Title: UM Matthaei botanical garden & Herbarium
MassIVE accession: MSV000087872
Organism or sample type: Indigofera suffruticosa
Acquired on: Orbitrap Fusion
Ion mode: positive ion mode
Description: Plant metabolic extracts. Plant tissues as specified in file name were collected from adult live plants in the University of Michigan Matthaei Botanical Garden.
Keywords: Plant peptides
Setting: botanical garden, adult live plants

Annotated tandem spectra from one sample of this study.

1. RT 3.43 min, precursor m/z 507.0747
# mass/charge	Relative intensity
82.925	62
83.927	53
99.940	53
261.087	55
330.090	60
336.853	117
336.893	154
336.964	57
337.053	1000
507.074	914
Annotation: The ion is C20H20NaO14+. Confidence 0.99.
Chance of each structure for C20H20O14 [M+Na]+: O=C(OCC1OC(OC(=O)c2cc(O)c(O)c(O)c2)C(O)C(O)C1O)c1cc(O)c(O)c(O)c1 (0.10); O=C(O)c1cc(O)c(O)c(OC2OC(COC(=O)c3cc(O)c(O)c(O)c3)C(O)C(O)C2O)c1 (0.05); something else (0.85)
Fragment ions: 336.964 = C7H6NaO14+; 337.053 = C13H14NaO9+; 507.074 = C20H20NaO14+ (precursor)

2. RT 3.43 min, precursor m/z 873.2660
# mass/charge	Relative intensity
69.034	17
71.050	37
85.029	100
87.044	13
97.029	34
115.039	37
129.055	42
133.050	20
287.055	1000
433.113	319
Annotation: The ion is C38H49O23+. Class: Flavonoids. Confidence 1.00.
Fragment ions: 85.029 = C4H5O2+; 129.055 = C6H9O3+; 287.055 = C15H11O6+; 433.113 = C21H21O10+

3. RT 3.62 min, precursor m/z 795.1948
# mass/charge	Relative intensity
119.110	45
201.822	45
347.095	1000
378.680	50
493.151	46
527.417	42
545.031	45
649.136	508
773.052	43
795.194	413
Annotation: The ion is C33H40NaO21+. Confidence 0.93.
Chance of each structure for C33H40O21 [M+Na]+: quercetin 3-O-sophoroside-7-O-rhamnoside, CC1OC(Oc2cc(O)c3c(=O)c(OC4OC(CO)C(O)C(O)C4OC4OC(CO)C(O)C(O)C4O)c(-c4ccc(O)c(O)c4)oc3c2)C(O)C(O)C1O (0.26); something else (0.74)
Fragment ions: 347.095 = C12H20NaO10+; 649.136 = C27H30NaO17+; 795.194 = C33H40NaO21+ (precursor)

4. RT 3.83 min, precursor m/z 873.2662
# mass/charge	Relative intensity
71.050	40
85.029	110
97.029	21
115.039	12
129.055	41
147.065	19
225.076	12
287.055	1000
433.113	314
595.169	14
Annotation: The ion is C38H49O23+. Class: Flavonoids. Confidence 1.00.
Fragment ions: 85.029 = C4H5O2+; 129.055 = C6H9O3+; 287.055 = C15H11O6+; 433.113 = C21H21O10+

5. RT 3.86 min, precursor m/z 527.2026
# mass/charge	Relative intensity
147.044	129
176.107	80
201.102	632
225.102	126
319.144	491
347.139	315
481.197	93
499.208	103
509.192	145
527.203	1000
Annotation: C27H31N2O9+; most likely C27H30N2O9 as [M+H]+. No structure assigned. Confidence 0.92.
Fragment ions: 147.044 = C9H7O2+; 176.107 = C11H14NO+; 201.102 = C12H13N2O+; 225.102 = C14H13N2O+; 319.144 = C20H19N2O2+; 347.139 = C21H19N2O3+; 481.197 = C26H29N2O7+ (loss of CH2O2); 499.208 = C26H31N2O8+ (loss of CO); 509.192 = C27H29N2O8+ (loss of H2O); 527.203 = C27H31N2O9+ (precursor)

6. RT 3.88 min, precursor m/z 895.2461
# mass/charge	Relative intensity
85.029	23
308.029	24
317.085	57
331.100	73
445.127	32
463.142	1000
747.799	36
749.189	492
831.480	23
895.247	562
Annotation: C38H48NaO23+; most likely C38H48O23 as [M+Na]+. No structure assigned. Confidence 0.99.
Chance of each structure for C38H48O23 [M+Na]+: CC1OC(OCC2OC(Oc3c(-c4ccc(O)cc4)oc4cc(OC5OC(C)C(O)C(O)C5O)cc(O)c4c3=O)C(OC3OCC(O)C(O)C3O)C(O)C2O)C(O)C(O)C1O (in silico) (0.15); CC1OC(OCC2OC(Oc3c(-c4ccc(O)cc4)oc4cc(OC5OC(C)C(O)C(O)C5O)cc(O)c4c3=O)C(OC3OCC(O)(CO)C3O)C(O)C2O)C(O)C(O)C1O (0.07); something else (0.78)
Fragment ions: 317.085 = C11H18NaO9+; 331.100 = C12H20NaO9+; 463.142 = C17H28NaO13+; 749.189 = C32H38NaO19+; 895.247 = C38H48NaO23+ (precursor)

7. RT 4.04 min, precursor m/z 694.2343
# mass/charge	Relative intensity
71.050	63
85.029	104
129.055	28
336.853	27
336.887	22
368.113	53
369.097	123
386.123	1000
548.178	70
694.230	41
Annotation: C32H40NO16+; most likely C32H39NO16 as [M+H]+. No structure assigned. Confidence 0.95.
Fragment ions: 71.050 = C4H7O+; 85.029 = C4H5O2+; 368.113 = C20H18NO6+; 369.097 = C20H17O7+; 386.123 = C20H20NO7+; 548.178 = C26H30NO12+; 694.230 = C32H40NO16+ (precursor)

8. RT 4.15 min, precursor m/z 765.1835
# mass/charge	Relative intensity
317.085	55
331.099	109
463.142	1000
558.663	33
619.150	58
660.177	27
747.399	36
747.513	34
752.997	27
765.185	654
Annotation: [M+Na]+ of C32H38O20: quercetin 3-(2G-xylosylrutinoside), CC1OC(OCC2OC(Oc3c(-c4ccc(O)c(O)c4)oc4cc(O)cc(O)c4c3=O)C(OC3OCC(O)C(O)C3O)C(O)C2O)C(O)C(O)C1O, or an isomer much like it. Confidence 0.93.
Chance of each structure for C32H38O20 [M+Na]+: quercetin 3-(2G-xylosylrutinoside), CC1OC(OCC2OC(Oc3c(-c4ccc(O)c(O)c4)oc4cc(O)cc(O)c4c3=O)C(OC3OCC(O)C(O)C3O)C(O)C2O)C(O)C(O)C1O (0.08); CC1OC(OCC2OC(Oc3c(-c4ccc(O)c(O)c4)oc4cc(O)cc(O)c4c3=O)C(OC3OCC(O)(CO)C3O)C(O)C2O)C(O)C(O)C1O (0.07); Helicianeoide B, CC1OC(Oc2c(-c3ccc(O)c(O)c3)oc3cc(O)cc(O)c3c2=O)C(OC2OC(COC3OCC(O)C(O)C3O)C(O)C(O)C2O)C(O)C1O (0.04); CC1OC(OCC2OC(Oc3c(-c4ccc(O)c(O)c4)oc4cc(O)cc(O)c4c3=O)C(O)C(OC3OCC(O)C(O)C3O)C2O)C(O)C(O)C1O (0.03); something else (0.78)
Fragment ions: 317.085 = C11H18NaO9+; 331.099 = C12H20NaO9+; 463.142 = C17H28NaO13+; 765.185 = C32H38NaO20+ (precursor)

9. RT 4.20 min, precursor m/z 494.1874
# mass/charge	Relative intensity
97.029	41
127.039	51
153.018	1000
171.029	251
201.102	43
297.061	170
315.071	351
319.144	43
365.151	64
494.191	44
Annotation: C20H32NO13+; most likely C20H28O13 as [M+NH4]+. No structure assigned. Confidence 0.94.
Fragment ions: 97.029 = C5H5O2+; 127.039 = C6H7O3+; 153.018 = C7H5O4+; 171.029 = C7H7O5+; 315.071 = C13H15O9+; 494.191 = C20H32NO13+ (precursor)

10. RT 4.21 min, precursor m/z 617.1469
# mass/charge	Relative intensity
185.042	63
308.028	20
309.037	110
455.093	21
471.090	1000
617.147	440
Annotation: [M+Na]+ of C27H30O15: Kaempferol-3-O-glucoside-7-O-rhamnoside, CC1OC(Oc2cc(O)c3c(=O)c(OC4OC(CO)C(O)C(O)C4O)c(-c4ccc(O)cc4)oc3c2)C(O)C(O)C1O, or an isomer much like it. Confidence 0.95.
Chance of each structure for C27H30O15 [M+Na]+: Kaempferol-3-O-glucoside-7-O-rhamnoside, CC1OC(Oc2cc(O)c3c(=O)c(OC4OC(CO)C(O)C(O)C4O)c(-c4ccc(O)cc4)oc3c2)C(O)C(O)C1O (0.31); kaempferol 3-O-rhamnoside-7-O-glucoside, CC1OC(Oc2c(-c3ccc(O)cc3)oc3cc(OC4OC(CO)C(O)C(O)C4O)cc(O)c3c2=O)C(O)C(O)C1O (0.11); CC1OC(Oc2cc(O)cc3oc(-c4ccc(O)cc4)c(OC4OC(CO)C(O)C(O)C4O)c(=O)c23)C(O)C(O)C1O (0.03); something else (0.55)
Fragment ions: 185.042 = C6H10NaO5+; 309.037 = C15H10NaO6+; 471.090 = C21H20NaO11+; 617.147 = C27H30NaO15+ (precursor)

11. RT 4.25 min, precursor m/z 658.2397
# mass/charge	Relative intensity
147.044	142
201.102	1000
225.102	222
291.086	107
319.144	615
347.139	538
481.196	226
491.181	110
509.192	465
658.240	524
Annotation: Not annotated.

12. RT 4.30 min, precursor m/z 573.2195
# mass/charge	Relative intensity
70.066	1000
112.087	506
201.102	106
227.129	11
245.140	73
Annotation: Unknown.

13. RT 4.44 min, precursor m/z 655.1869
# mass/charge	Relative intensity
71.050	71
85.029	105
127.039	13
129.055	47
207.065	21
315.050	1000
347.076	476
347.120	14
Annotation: The ion is C29H35O17+. Confidence 1.00.
Fragment ions: 71.050 = C4H7O+; 85.029 = C4H5O2+; 129.055 = C6H9O3+; 315.050 = C16H11O7+; 347.076 = C17H15O8+

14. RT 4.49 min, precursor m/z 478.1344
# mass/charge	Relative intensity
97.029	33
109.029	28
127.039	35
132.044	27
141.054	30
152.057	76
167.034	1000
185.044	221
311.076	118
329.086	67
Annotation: The ion is C22H24NO11+. Confidence 1.00.
Fragment ions: 167.034 = C8H7O4+; 185.044 = C8H9O5+; 311.076 = C14H15O8+; 329.086 = C14H17O9+

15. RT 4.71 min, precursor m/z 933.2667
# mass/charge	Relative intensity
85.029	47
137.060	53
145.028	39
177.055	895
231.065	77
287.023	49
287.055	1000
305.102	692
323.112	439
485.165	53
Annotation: The ion is C43H49O23+. Class: Flavonoids. Confidence 1.00.
Fragment ions: 85.029 = C4H5O2+; 137.060 = C8H9O2+; 177.055 = C10H9O3+; 231.065 = C13H11O4+; 287.055 = C15H11O6+; 305.102 = C16H17O6+; 323.112 = C16H19O7+; 485.165 = C22H29O12+

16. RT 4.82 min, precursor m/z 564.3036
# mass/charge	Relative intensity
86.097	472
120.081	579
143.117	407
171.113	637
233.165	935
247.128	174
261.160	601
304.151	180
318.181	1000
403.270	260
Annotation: C27H42N5O8+; most likely C27H41N5O8 as [M+H]+. No structure assigned. Class: Polypeptides. Confidence 0.98.
Fragment ions: 86.097 = C5H12N+; 120.081 = C8H10N+; 143.117 = C7H15N2O+; 171.113 = C8H15N2O2+; 233.165 = C14H21N2O+; 247.128 = C10H19N2O5+; 261.160 = C15H21N2O2+; 304.151 = C12H22N3O6+; 318.181 = C17H24N3O3+

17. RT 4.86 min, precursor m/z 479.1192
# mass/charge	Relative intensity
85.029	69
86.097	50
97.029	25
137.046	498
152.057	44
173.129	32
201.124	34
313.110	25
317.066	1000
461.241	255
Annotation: The ion is C22H23O12+. Confidence 1.00.
Fragment ions: 85.029 = C4H5O2+; 317.066 = C16H13O7+

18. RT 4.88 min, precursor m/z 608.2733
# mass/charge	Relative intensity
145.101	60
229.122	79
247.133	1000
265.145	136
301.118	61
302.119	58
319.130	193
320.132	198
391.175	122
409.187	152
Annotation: C30H42NO12+; most likely C30H38O12 as [M+NH4]+. No structure assigned. Confidence 0.92.
Fragment ions: 145.101 = C11H13+; 229.122 = C15H17O2+; 247.133 = C15H19O3+; 265.145 = C15H21O4+; 391.175 = C21H27O7+; 409.187 = C21H29O8+

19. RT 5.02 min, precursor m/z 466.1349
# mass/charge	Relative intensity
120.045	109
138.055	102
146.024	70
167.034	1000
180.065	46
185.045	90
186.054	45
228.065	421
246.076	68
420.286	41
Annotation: C21H24NO11+; most likely C21H23NO11 as [M+H]+. No structure assigned. Confidence 0.99.
Fragment ions: 120.045 = C7H6NO+; 138.055 = C7H8NO2+; 167.034 = C8H7O4+; 180.065 = C9H10NO3+; 185.045 = C8H9O5+; 186.054 = C11H8NO2+; 228.065 = C13H10NO3+; 246.076 = C13H12NO4+

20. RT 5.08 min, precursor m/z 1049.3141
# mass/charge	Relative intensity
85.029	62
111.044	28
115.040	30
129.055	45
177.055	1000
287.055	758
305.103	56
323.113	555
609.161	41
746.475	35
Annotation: C48H57O26+; most likely C48H56O26 as [M+H]+. No structure assigned. Confidence 0.93.
Fragment ions: 85.029 = C4H5O2+; 129.055 = C6H9O3+; 177.055 = C10H9O3+; 287.055 = C15H11O6+; 305.103 = C16H17O6+; 323.113 = C16H19O7+; 609.161 = C31H29O13+

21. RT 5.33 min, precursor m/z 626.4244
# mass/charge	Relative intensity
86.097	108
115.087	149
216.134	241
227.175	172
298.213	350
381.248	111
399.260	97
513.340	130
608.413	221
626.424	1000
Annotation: C30H56N7O7+; most likely C30H55N7O7 as [M+H]+. No structure assigned. Confidence 0.94.
Fragment ions: 86.097 = C5H12N+; 115.087 = C5H11N2O+; 216.134 = C9H18N3O3+; 227.175 = C12H23N2O2+; 298.213 = C15H28N3O3+; 399.260 = C19H35N4O5+; 513.340 = C24H45N6O6+; 608.413 = C30H54N7O6+ (loss of H2O); 626.424 = C30H56N7O7+ (precursor)

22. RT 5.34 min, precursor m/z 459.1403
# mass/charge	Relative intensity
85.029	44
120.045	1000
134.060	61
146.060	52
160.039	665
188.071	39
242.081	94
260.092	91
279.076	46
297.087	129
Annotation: C22H23N2O9+; most likely C22H22N2O9 as [M+H]+. No structure assigned. Confidence 0.98.
Fragment ions: 85.029 = C4H5O2+; 120.045 = C7H6NO+; 134.060 = C8H8NO+; 146.060 = C9H8NO+; 160.039 = C9H6NO2+; 242.081 = C14H12NO3+; 260.092 = C14H14NO4+; 279.076 = C16H11N2O3+; 297.087 = C16H13N2O4+

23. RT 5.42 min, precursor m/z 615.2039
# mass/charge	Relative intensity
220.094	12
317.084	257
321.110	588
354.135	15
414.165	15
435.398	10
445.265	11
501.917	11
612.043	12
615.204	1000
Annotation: The ion is C29H36NaO13+. Confidence 0.91.
Fragment ions: 317.084 = C11H18NaO9+; 321.110 = C18H18NaO4+; 615.204 = C29H36NaO13+ (precursor)

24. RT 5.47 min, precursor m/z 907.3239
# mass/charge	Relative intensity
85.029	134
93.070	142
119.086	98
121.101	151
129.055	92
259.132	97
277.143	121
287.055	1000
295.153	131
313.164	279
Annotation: C43H55O21+; most likely C43H54O21 as [M+H]+. No structure assigned. Class: Flavonoids. Confidence 0.94.
Fragment ions: 85.029 = C4H5O2+; 93.070 = C7H9+; 119.086 = C9H11+; 121.101 = C9H13+; 129.055 = C6H9O3+; 259.132 = C16H19O3+; 277.143 = C16H21O4+; 287.055 = C15H11O6+; 295.153 = C16H23O5+; 313.164 = C16H25O6+

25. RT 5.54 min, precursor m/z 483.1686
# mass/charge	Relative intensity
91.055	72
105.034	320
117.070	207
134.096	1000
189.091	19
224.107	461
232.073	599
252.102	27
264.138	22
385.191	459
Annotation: C25H28N2O6P+; most likely C25H27N2O6P as [M+H]+. No structure assigned. Confidence 0.96.
Chance of each structure for C25H27N2O6P [M+H]+: O=C(NC(Cc1ccccc1)C(=O)NC(COP(=O)(O)O)Cc1ccccc1)c1ccccc1 (in silico) (0.23); something else (0.77)
Fragment ions: 91.055 = C7H7+; 105.034 = C7H5O+; 117.070 = C9H9+; 134.096 = C9H12N+; 224.107 = C15H14NO+; 232.073 = C9H15NO4P+; 385.191 = C25H25N2O2+ (loss of H3PO4)

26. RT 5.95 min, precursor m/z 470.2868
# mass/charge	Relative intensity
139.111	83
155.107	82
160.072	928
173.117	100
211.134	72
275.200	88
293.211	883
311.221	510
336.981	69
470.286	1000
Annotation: Unassigned.

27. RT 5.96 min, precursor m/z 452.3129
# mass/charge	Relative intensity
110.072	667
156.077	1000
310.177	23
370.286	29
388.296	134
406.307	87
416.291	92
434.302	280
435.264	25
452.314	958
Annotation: C24H42N3O5+; most likely C24H41N3O5 as [M+H]+. No structure assigned. Confidence 0.92.
Chance of each structure for C24H41N3O5 [M+H]+: O=C(CCCCCCCC1OC1CCCCCCCCO)NC(Cc1cnc[nH]1)C(=O)O (in silico) (0.12); O=C(O)CCCCCCCCCCCCCCCCC(=O)NC(Cc1cnc[nH]1)C(=O)O (in silico) (0.05); something else (0.83)
Fragment ions: 110.072 = C5H8N3+; 156.077 = C6H10N3O2+; 388.296 = C23H38N3O2+ (loss of CH2O2 + H2O); 406.307 = C23H40N3O3+ (loss of CH2O2); 416.291 = C24H38N3O3+ (loss of 2 H2O); 434.302 = C24H40N3O4+ (loss of H2O); 452.314 = C24H42N3O5+ (precursor)

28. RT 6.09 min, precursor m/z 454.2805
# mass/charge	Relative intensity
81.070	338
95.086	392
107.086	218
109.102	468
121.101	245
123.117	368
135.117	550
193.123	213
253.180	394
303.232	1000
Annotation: Ion formula probably C24H40NO7+. Confidence 0.72.
Fragment ions: 81.070 = C6H9+; 95.086 = C7H11+; 107.086 = C8H11+; 109.102 = C8H13+; 121.101 = C9H13+; 123.117 = C9H15+; 135.117 = C10H15+; 193.123 = C12H17O2+; 253.180 = C15H25O3+; 303.232 = C20H31O2+

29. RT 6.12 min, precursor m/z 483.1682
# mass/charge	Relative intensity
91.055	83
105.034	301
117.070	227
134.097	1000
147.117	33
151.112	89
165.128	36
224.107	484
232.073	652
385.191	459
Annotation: C25H28N2O6P+; most likely C25H27N2O6P as [M+H]+. No structure assigned. Confidence 0.95.
Chance of each structure for C25H27N2O6P [M+H]+: O=C(NC(Cc1ccccc1)C(=O)NC(COP(=O)(O)O)Cc1ccccc1)c1ccccc1 (in silico) (0.23); something else (0.77)
Fragment ions: 91.055 = C7H7+; 105.034 = C7H5O+; 117.070 = C9H9+; 134.097 = C9H12N+; 151.112 = C10H15O+; 224.107 = C15H14NO+; 232.073 = C9H15NO4P+; 385.191 = C25H25N2O2+ (loss of H3PO4)

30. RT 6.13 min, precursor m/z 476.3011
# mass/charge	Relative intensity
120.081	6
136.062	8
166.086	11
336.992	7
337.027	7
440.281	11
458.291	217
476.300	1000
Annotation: Ion formula probably C27H42NO6+. Confidence 0.81.
Fragment ions: 166.086 = C9H12NO2+; 440.281 = C27H38NO4+ (loss of 2 H2O); 458.291 = C27H40NO5+ (loss of H2O); 476.300 = C27H42NO6+ (precursor)

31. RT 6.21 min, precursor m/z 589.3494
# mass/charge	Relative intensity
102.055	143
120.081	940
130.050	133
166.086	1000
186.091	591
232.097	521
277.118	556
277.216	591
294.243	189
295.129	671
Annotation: C32H49N2O8+; most likely C32H48N2O8 as [M+H]+. No structure assigned. Confidence 0.94.
Fragment ions: 102.055 = C4H8NO2+; 120.081 = C8H10N+; 130.050 = C5H8NO3+; 166.086 = C9H12NO2+; 186.091 = C12H12NO+; 232.097 = C13H14NO3+; 277.118 = C14H17N2O4+; 277.216 = C18H29O2+; 294.243 = C18H32NO2+; 295.129 = C14H19N2O5+

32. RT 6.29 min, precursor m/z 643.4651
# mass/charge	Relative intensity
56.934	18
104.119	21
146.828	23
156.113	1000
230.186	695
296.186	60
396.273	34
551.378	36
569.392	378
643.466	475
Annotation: Unknown.

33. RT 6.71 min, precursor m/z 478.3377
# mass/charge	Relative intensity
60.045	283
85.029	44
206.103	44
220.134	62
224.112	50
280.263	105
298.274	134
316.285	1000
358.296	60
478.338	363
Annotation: The ion is C24H48NO8+. Confidence 0.96.
Fragment ions: 60.045 = C2H6NO+; 85.029 = C4H5O2+; 206.103 = C8H16NO5+; 220.134 = C13H18NO2+; 224.112 = C8H18NO6+; 280.263 = C18H34NO+; 298.274 = C18H36NO2+; 316.285 = C18H38NO3+; 358.296 = C20H40NO4+; 478.338 = C24H48NO8+ (precursor)

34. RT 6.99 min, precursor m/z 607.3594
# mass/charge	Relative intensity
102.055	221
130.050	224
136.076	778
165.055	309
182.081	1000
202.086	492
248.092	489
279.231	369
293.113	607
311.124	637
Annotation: C32H51N2O9+; most likely C32H50N2O9 as [M+H]+. No structure assigned. Confidence 0.98.
Chance of each structure for C32H50N2O9 [M+H]+: O=C(O)CCCCCCCCCCCCCCCCC(=O)NC(CCC(=O)NC(Cc1ccc(O)cc1)C(=O)O)C(=O)O (in silico) (0.15); something else (0.85)
Fragment ions: 102.055 = C4H8NO2+; 130.050 = C5H8NO3+; 136.076 = C8H10NO+; 165.055 = C9H9O3+; 182.081 = C9H12NO3+; 202.086 = C12H12NO2+; 248.092 = C13H14NO4+; 279.231 = C18H31O2+; 293.113 = C14H17N2O5+; 311.124 = C14H19N2O6+

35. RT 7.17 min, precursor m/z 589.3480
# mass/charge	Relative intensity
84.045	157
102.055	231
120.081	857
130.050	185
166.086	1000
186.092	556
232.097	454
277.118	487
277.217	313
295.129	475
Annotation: C32H49N2O8+; most likely C32H48N2O8 as [M+H]+. No structure assigned. Confidence 0.95.
Fragment ions: 84.045 = C4H6NO+; 102.055 = C4H8NO2+; 120.081 = C8H10N+; 130.050 = C5H8NO3+; 166.086 = C9H12NO2+; 186.092 = C12H12NO+; 232.097 = C13H14NO3+; 277.118 = C14H17N2O4+; 277.217 = C18H29O2+; 295.129 = C14H19N2O5+

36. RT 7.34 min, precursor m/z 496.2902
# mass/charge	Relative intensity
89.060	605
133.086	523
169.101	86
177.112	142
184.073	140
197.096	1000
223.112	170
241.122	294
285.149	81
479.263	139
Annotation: The ion is C26H42NO8+. Confidence 0.96.
Fragment ions: 89.060 = C4H9O2+; 133.086 = C6H13O3+; 169.101 = C13H13+; 177.112 = C8H17O4+; 184.073 = C9H12O4+•; 197.096 = C14H13O+; 223.112 = C16H15O+; 241.122 = C16H17O2+; 479.263 = C26H39O8+ (loss of NH3)

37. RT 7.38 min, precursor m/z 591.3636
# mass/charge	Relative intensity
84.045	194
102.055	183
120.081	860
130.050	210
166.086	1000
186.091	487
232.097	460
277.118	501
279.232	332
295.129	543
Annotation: C32H51N2O8+; most likely C32H50N2O8 as [M+H]+. No structure assigned. Confidence 0.97.
Chance of each structure for C32H50N2O8 [M+H]+: O=C(O)CCCCCCCCCCCCCCCCC(=O)NC(CCC(=O)NC(Cc1ccccc1)C(=O)O)C(=O)O (in silico) (0.18); something else (0.82)
Fragment ions: 84.045 = C4H6NO+; 102.055 = C4H8NO2+; 120.081 = C8H10N+; 130.050 = C5H8NO3+; 166.086 = C9H12NO2+; 186.091 = C12H12NO+; 232.097 = C13H14NO3+; 277.118 = C14H17N2O4+; 279.232 = C18H31O2+; 295.129 = C14H19N2O5+

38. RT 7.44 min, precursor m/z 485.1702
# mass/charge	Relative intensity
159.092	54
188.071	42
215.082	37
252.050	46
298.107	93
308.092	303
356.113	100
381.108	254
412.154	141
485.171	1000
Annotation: C28H25N2O6+; most likely C28H24N2O6 as [M+H]+. No structure assigned. Confidence 0.99.
Fragment ions: 159.092 = C10H11N2+; 188.071 = C11H10NO2+; 215.082 = C12H11N2O2+; 252.050 = C11H10NO6+; 298.107 = C17H16NO4+; 308.092 = C18H14NO4+; 356.113 = C19H18NO6+; 381.108 = C20H17N2O6+; 412.154 = C26H22NO4+ (loss of C2H3NO2); 485.171 = C28H25N2O6+ (precursor)
